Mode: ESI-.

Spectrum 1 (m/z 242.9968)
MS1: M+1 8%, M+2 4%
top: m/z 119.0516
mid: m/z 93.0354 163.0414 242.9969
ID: C9H7O6S-; most likely C9H8O6S as [M-H]-. No structure assigned. Likely class: Cinnamic acids and derivatives. It comes off at 2.8 min. CE 53.
Assigned peaks: m/z 93.0354 C6H5O-; m/z 119.0516 C8H7O-; m/z 163.0414 C9H7O3- (loss of SO3); m/z 242.9969 C9H7O6S- precursor
Possible structures for C9H8O6S [M-H]- (probability): 20% 4-Hydroxycinnamic acid sulfate, O=C(O)C=Cc1ccc(OS(=O)(=O)O)cc1; 8% 3-(2-sulfooxyphenyl)prop-2-enoic acid, O=C(O)C=Cc1ccccc1OS(=O)(=O)O; 3% 3-Hydroxycinnamate sulfate, O=C(O)C=Cc1cccc(OS(=O)(=O)O)c1; 69% other

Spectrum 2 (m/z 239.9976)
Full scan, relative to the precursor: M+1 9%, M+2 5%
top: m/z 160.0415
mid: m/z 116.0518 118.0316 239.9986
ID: C9H6NO5S-; most likely C9H7NO5S as [M-H]-. No structure assigned. It comes off at 2.9 min. CE 53.
Assigned peaks: m/z 116.0518 C8H6N-; m/z 160.0415 C9H6NO2- (loss of SO3); m/z 239.9986 C9H6NO5S- precursor

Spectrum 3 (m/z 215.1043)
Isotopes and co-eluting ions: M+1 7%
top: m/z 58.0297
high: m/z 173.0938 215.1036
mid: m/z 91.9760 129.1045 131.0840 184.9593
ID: C9H16N2O4, seen as [M-H]-; assigned to 2,5-Bis(acetylamino)pentanoic acid, CC(=O)NCCCC(NC(C)=O)C(=O)O. It comes off at 3.0 min. CE 53.
Assigned peaks: m/z 58.0297 C2H4NO-; m/z 129.1045 C6H13N2O- (loss of C3H2O3); m/z 173.0938 C7H13N2O3- (loss of C2H2O); m/z 215.1036 C9H15N2O4- precursor
Possible structures for C9H16N2O4 [M-H]- (probability): 96% 2,5-Bis(acetylamino)pentanoic acid, CC(=O)NCCCC(NC(C)=O)C(=O)O; 4% other

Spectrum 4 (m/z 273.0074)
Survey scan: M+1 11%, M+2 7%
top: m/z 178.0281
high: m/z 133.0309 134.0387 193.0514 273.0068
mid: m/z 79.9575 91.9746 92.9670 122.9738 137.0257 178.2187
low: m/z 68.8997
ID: Unknown. It comes off at 3.6 min. CE 53.

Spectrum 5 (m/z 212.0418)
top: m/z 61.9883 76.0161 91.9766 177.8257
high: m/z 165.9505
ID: No confident match or formula. It comes off at 4.0 min. CE 53.

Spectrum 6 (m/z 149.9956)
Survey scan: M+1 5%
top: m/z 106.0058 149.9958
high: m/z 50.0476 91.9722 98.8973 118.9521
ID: Unassigned. It comes off at 4.8 min. CE 53.

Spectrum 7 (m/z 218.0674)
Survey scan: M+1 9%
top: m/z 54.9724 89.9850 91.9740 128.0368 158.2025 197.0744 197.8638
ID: Not annotated. It comes off at 4.8 min. CE 53.

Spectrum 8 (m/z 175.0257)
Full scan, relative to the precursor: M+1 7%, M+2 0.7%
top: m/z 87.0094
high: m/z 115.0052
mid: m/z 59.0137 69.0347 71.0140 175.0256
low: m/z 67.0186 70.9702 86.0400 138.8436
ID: The ion is C6H7O6-. It comes off at 5.1 min. CE 53.
Assigned peaks: m/z 59.0137 C2H3O2-; m/z 67.0186 C4H3O-; m/z 69.0347 C4H5O-; m/z 71.0140 C3H3O2-; m/z 87.0094 C3H3O3- (loss of C3H4O3); m/z 175.0256 C6H7O6- precursor

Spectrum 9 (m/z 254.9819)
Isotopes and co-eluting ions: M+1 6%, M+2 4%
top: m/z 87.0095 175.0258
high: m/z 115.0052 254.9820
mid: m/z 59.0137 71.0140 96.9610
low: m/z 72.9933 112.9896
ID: C6H7O9S-; most likely C6H8O9S as [M-H]-. No structure assigned. It comes off at 5.1 min. CE 53.
Assigned peaks: m/z 59.0137 C2H3O2-; m/z 71.0140 C3H3O2-; m/z 72.9933 C2HO3-; m/z 87.0095 C3H3O3-; m/z 96.9610 HO4S-; m/z 175.0258 C6H7O6- (loss of SO3); m/z 254.9820 C6H7O9S- precursor
Possible structures for C6H8O9S [M-H]- (probability): 43% ascorbic acid 2-sulfate, O=C1OC(C(O)CO)C(O)=C1OS(=O)(=O)O; 20% Ascorbic acid 3-sulfate, O=C1OC(C(O)CO)C(OS(=O)(=O)O)=C1O; 37% other

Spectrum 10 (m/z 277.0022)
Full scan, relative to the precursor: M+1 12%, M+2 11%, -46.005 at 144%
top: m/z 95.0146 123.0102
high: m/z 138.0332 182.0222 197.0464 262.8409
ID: The ion is C9H9O8S-. It comes off at 5.3 min. CE 53.
Assigned peaks: m/z 95.0146 C5H3O2-; m/z 138.0332 C7H6O3-•; m/z 182.0222 C8H6O5-•; m/z 197.0464 C9H9O5- (loss of SO3)

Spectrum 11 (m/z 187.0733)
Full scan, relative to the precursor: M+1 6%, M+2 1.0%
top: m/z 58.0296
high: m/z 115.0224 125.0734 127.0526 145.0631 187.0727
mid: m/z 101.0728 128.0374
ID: The ion is C7H11N2O4-. It comes off at 5.4 min. CE 53.
Assigned peaks: m/z 58.0296 C2H4NO-; m/z 101.0728 C4H9N2O- (loss of C3H2O3); m/z 125.0734 C6H9N2O- (loss of CH2O3); m/z 127.0526 C5H7N2O2- (loss of C2H4O2); m/z 145.0631 C5H9N2O3- (loss of C2H2O); m/z 187.0727 C7H11N2O4- precursor

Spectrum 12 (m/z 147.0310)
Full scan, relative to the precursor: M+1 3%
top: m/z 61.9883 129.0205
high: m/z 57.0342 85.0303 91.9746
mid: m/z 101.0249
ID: The ion is C5H7O5-. It comes off at 5.5 min. CE 53.
Assigned peaks: m/z 57.0342 C3H5O- (loss of C2H2O4); m/z 85.0303 C4H5O2- (loss of CH2O3); m/z 101.0249 C4H5O3- (loss of CH2O2); m/z 129.0205 C5H5O4- (loss of H2O)

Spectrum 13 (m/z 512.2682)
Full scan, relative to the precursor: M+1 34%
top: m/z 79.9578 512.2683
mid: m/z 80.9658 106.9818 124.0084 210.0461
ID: C26H42NO7S-; most likely C26H43NO7S as [M-H]-. No structure assigned. It comes off at 5.8 min. CE 53.
Assigned peaks: m/z 80.9658 HO3S-; m/z 106.9818 C2H3O3S-; m/z 124.0084 C2H6NO3S-; m/z 512.2683 C26H42NO7S- precursor
Possible structures for C26H43NO7S [M-H]- (probability): 9% CC(C=CC(=O)NCCS(=O)(=O)O)C1CCC2C3C(O)C(O)C4CC(O)CCC4(C)C3CCC12C; 4% CC(CCC(=O)NCCS(=O)(=O)O)C1CCC2C3C(O)C=C4CC(O)CCC4(C)C3CC(O)C12C (in silico); 87% other

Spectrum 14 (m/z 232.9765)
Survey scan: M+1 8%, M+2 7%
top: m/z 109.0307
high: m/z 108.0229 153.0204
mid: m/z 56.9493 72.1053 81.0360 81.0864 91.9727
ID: The ion is C7H5O7S-. Likely class: Organic sulfuric acids and derivatives. It comes off at 5.8 min. CE 53.
Assigned peaks: m/z 108.0229 C6H4O2-•; m/z 109.0307 C6H5O2-; m/z 153.0204 C7H5O4- (loss of SO3)

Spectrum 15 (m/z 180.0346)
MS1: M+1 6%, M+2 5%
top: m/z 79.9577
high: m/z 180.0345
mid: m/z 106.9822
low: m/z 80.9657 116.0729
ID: C5H10NO4S-; most likely C5H11NO4S as [M-H]-. No structure assigned. It comes off at 5.9 min. CE 53.
Assigned peaks: m/z 80.9657 HO3S- (loss of C5H9NO); m/z 106.9822 C2H3O3S- (loss of C3H7NO); m/z 180.0345 C5H10NO4S- precursor
Possible structures for C5H11NO4S [M-H]- (probability): 18% Acamprosate, CC(=O)NCCCS(=O)(=O)O; 10% 2-(propanoylamino)ethanesulfonic acid, CCC(=O)NCCS(=O)(=O)O; 5% 2-(2-oxopropylamino)ethanesulfonic acid, CC(=O)CNCCS(=O)(=O)O; 67% other

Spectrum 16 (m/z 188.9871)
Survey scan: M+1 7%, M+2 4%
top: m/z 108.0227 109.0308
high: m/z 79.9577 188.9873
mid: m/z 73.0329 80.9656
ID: The ion is C6H5O5S-. Likely class: Benzene and substituted derivatives. It comes off at 6.3 min. CE 53.
Assigned peaks: m/z 80.9656 HO3S-; m/z 108.0227 C6H4O2-•; m/z 109.0308 C6H5O2- (loss of SO3); m/z 188.9873 C6H5O5S- precursor

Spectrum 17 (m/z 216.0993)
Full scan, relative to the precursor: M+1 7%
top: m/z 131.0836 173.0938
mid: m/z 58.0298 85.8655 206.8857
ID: C8H15N3O4, seen as [M-H]-; assigned to Acetylcitrulline, CC(=O)NC(CCCNC(N)=O)C(=O)O. It comes off at 6.7 min. CE 53.
Assigned peaks: m/z 58.0298 C2H4NO-; m/z 131.0836 C5H11N2O2- (loss of C3H3NO2); m/z 173.0938 C7H13N2O3- (loss of HNCO)
Possible structures for C8H15N3O4 [M-H]- (probability): 94% Acetylcitrulline, CC(=O)NC(CCCNC(N)=O)C(=O)O; 6% other

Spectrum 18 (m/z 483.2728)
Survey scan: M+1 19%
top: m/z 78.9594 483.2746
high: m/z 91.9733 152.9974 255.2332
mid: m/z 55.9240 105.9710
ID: No annotation. It comes off at 7.1 min. CE 53.

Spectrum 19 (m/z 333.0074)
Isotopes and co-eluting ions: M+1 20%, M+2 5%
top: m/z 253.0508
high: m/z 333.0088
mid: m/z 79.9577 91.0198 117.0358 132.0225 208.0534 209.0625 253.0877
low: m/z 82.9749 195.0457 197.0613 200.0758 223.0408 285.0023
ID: C15H9O7S-; most likely C15H10O7S as [M-H]-. No structure assigned. It comes off at 7.5 min. CE 53.
Assigned peaks: m/z 117.0358 C8H5O-; m/z 195.0457 C13H7O2-; m/z 253.0508 C15H9O4- (loss of SO3); m/z 333.0088 C15H9O7S- precursor
Possible structures for C15H10O7S [M-H]- (probability): 7% Daidzein 4'-sulfate, O=c1c(-c2ccc(OS(=O)(=O)O)cc2)coc2cc(O)ccc12; 6% O=c1cc(-c2cccc(OS(=O)(=O)O)c2)oc2cc(O)ccc12; 3% O=c1cc(-c2ccc(O)cc2)oc2ccc(OS(=O)(=O)O)cc12 (in silico); 3% O=c1cc(-c2ccc(O)cc2)oc2cc(OS(=O)(=O)O)ccc12 (in silico); 81% other

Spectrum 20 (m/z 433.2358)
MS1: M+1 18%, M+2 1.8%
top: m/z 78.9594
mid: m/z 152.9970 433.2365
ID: C21H38O7P-; most likely C21H39O7P as [M-H]-. No structure assigned. It comes off at 7.6 min. CE 53.
Assigned peaks: m/z 78.9594 O3P-; m/z 152.9970 C3H6O5P-; m/z 433.2365 C21H38O7P- precursor

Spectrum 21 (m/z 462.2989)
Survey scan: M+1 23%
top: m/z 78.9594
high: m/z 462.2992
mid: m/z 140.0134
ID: C23H45NO6P-; most likely C23H46NO6P as [M-H]-. No structure assigned. Likely class: Glycerophospholipids. It comes off at 7.8 min. CE 53.
Assigned peaks: m/z 78.9594 O3P-; m/z 462.2992 C23H45NO6P- precursor

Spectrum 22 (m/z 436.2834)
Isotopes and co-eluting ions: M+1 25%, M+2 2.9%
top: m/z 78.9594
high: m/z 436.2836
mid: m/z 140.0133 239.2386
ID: C21H43NO6P-; most likely C21H44NO6P as [M-H]-. No structure assigned. It comes off at 7.9 min. CE 53.
Assigned peaks: m/z 78.9594 O3P-; m/z 239.2386 C16H31O-; m/z 436.2836 C21H43NO6P- precursor

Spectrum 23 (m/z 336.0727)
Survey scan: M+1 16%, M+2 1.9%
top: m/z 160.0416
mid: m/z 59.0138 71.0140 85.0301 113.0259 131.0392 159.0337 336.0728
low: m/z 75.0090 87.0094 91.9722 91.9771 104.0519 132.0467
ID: C15H14NO8-; most likely C15H15NO8 as [M-H]-. No structure assigned. It comes off at 7.9 min. CE 53.
Assigned peaks: m/z 59.0138 C2H3O2-; m/z 71.0140 C3H3O2-; m/z 75.0090 C2H3O3-; m/z 85.0301 C4H5O2-; m/z 104.0519 C7H6N-; m/z 132.0467 C8H6NO-; m/z 160.0416 C9H6NO2-; m/z 336.0728 C15H14NO8- precursor

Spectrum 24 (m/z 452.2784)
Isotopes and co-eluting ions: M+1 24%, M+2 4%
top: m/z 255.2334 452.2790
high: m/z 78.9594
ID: Lipid: LPE 16:0 (C21H44NO7P, [M-H]-). It comes off at 8.0 min. CE 53.
Assigned peaks: m/z 78.9594 O3P-; m/z 255.2334 C16H31O2-; m/z 452.2790 C21H43NO7P- precursor

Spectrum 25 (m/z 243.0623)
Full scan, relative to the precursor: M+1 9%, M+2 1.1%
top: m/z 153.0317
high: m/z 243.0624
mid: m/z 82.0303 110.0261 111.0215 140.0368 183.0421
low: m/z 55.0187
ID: The ion is C9H11N2O6-. It comes off at 8.0 min. CE 53.
Assigned peaks: m/z 82.0303 C4H4NO-; m/z 153.0317 C6H5N2O3- (loss of C3H6O3); m/z 183.0421 C7H7N2O4- (loss of C2H4O2); m/z 243.0624 C9H11N2O6- precursor

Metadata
Sample origin: Rattus norvegicus
Mass spectrometer: Thermo Q Exactive Orbitrap
Health: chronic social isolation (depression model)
Treatment: vehicle (saline)
Material: serum
Time: 3 weeks treatment
Sample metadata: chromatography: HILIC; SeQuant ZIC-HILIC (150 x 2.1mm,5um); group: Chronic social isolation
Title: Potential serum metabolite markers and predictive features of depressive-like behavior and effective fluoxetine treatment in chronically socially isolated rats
